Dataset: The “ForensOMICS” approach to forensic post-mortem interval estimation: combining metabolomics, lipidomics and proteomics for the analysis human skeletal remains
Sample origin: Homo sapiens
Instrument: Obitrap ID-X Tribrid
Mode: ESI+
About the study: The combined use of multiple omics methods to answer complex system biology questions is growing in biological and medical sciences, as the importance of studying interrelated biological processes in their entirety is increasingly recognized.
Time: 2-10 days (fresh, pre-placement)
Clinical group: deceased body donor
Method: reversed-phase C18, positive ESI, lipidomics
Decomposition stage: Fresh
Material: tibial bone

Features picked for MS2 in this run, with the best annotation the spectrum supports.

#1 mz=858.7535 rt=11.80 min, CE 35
strong (>30%): 561.4871 [C36H65O4+] 587.5027 [C38H67O4+] 573.4872 [C37H65O4+]
medium (5-30%): 599.5027 [C39H67O4+] 559.4716 [C36H63O4+] 95.0853 [C7H11+] 601.5177 [C39H69O4+] 121.1009 [C9H13+] 841.7258 [C54H97O6+] 563.5024 [C36H67O4+] 109.1009 [C8H13+] 575.5032 [C37H67O4+] 135.1166 [C10H15+] 263.2368 [C18H31O+] 133.0857
weak (<5%): 123.1166 [C9H15+] 93.0697 [C7H9+] 149.1323 [C11H17+]
-> triacylglycerol; TG 51:4; C54H96O6; [M+NH4]+. Sum composition; the individual chains are not resolved.

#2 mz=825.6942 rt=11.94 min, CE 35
strong (>30%): 825.6933 [C51H94NaO6+ (precursor)]
weak (<5%): 571.4690 521.4562 [C33H61O4+] 549.4875 [C35H65O4+] 569.4538 [C35H62NaO4+] 543.4378 547.4718 [C35H63O4+] 597.4843 [C37H66NaO4+] 95.0852 [C7H11+] 109.1010 [C8H13+] 121.1009 [C9H13+] 575.5024 [C37H67O4+]
-> C51H94NaO6+; most likely C51H94O6 as [M+Na]+. No structure assigned. Likely class: Glycerolipids. Confidence 0.98.

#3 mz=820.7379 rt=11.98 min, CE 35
strong (>30%): 521.4564 [C33H61O4+] 547.4720 [C35H63O4+] 549.4875 [C35H65O4+] 575.5032 [C37H67O4+]
medium (5-30%): 577.5189 [C37H69O4+] 523.4720 [C33H63O4+] 603.5347 [C39H71O4+] 95.0853 [C7H11+] 109.1009 [C8H13+] 121.1010 [C9H13+] 97.1009 [C7H13+] 135.1166 [C10H15+] 237.2210 [C16H29O+] 265.2523 [C18H33O+] 123.1166 [C9H15+]
weak (<5%): 93.0697 149.1323 107.0853
-> Level 3: TG 48:2 | C51H94O6 | [M+NH4]+. Only the total of carbons and double bonds is known.

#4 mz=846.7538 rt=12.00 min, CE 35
strong (>30%): 575.5030 [C37H67O4+] 549.4877 [C35H65O4+] 547.4719 [C35H63O4+] 573.4874 [C37H65O4+]
medium (5-30%): 601.5189 [C39H69O4+] 95.0853 [C7H11+] 603.5345 [C39H71O4+] 109.1009 [C8H13+] 135.1166 [C10H15+] 121.1009 [C9H13+] 237.2211 [C16H29O+] 123.1166 [C9H15+] 263.2366 [C18H31O+] 97.1009 [C7H13+]
weak (<5%): 265.2523 [C18H33O+] 93.0696 [C7H9+] 107.0854 149.1324
-> [M+NH4]+ of TG 50:3, C53H96O6 (rule-based lipid annotation).

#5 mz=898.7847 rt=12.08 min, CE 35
strong (>30%): 601.5188 [C39H69O4+] 599.5031 [C39H67O4+]
medium (5-30%): 603.5346 [C39H71O4+] 95.0852 [C7H11+] 109.1009 [C8H13+] 121.1009 [C9H13+] 263.2369 [C18H31O+] 135.1165 [C10H15+] 881.7581 [C57H101O6+] 107.0852 [C8H11+] 93.0696 [C7H9+]
weak (<5%): 265.2521 [C18H33O+] 339.2894 [C21H39O3+] 97.1009 [C7H13+] 123.1165 149.1322 261.2208 337.2737
-> Level 3: TG 54:5 | C57H100O6 | [M+NH4]+. Only the total of carbons and double bonds is known.

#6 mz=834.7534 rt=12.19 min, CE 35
strong (>30%): 535.4720 [C34H63O4+] 563.5030 [C36H67O4+] 549.4875 [C35H65O4+] 561.4872 [C36H65O4+] 575.5031 [C37H67O4+]
medium (5-30%): 589.5184 [C38H69O4+] 95.0853 [C7H11+] 121.1009 [C9H13+] 109.1009 [C8H13+] 577.5187 [C37H69O4+] 547.4719 [C35H63O4+] 135.1165 [C10H15+] 97.1009 [C7H13+] 537.4875 [C34H65O4+] 123.1165 [C9H15+] 93.0696 [C7H9+]
weak (<5%): 265.2523 [C18H33O+] 237.2211 [C16H29O+]
-> Level 3: TG 49:2 | C52H96O6 | [M+NH4]+. Only the total of carbons and double bonds is known.

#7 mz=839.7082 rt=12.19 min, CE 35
strong (>30%): 839.7083 [C52H96NaO6+ (precursor)]
weak (<5%): 557.4536 535.4725 [C34H63O4+] 585.4860 563.5034 [C36H67O4+] 571.4697 583.4688 [C36H64NaO4+] 597.4854 [C37H66NaO4+] 95.0851 [C7H11+] 575.5018 549.4862 561.4883 [C36H65O4+] 121.1009 [C9H13+]
-> C52H96NaO6+; most likely C52H96O6 as [M+Na]+. No structure assigned. Confidence 0.97.

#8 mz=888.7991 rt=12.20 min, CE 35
strong (>30%): 589.5117 591.5253 590.5220 603.5248 588.5061 602.5217 275.2001 [C18H27O2+] 601.5146 615.4982
medium (5-30%): 95.0853 [C7H11+] 579.5328 [C37H71O4+] 587.5060 587.4651 871.7496 109.1009 [C8H13+] 135.1164 [C10H15+] 133.0860 599.5010
-> Level 3: TG 53:3 | C56H102O6 | [M+NH4]+. Only the total of carbons and double bonds is known.
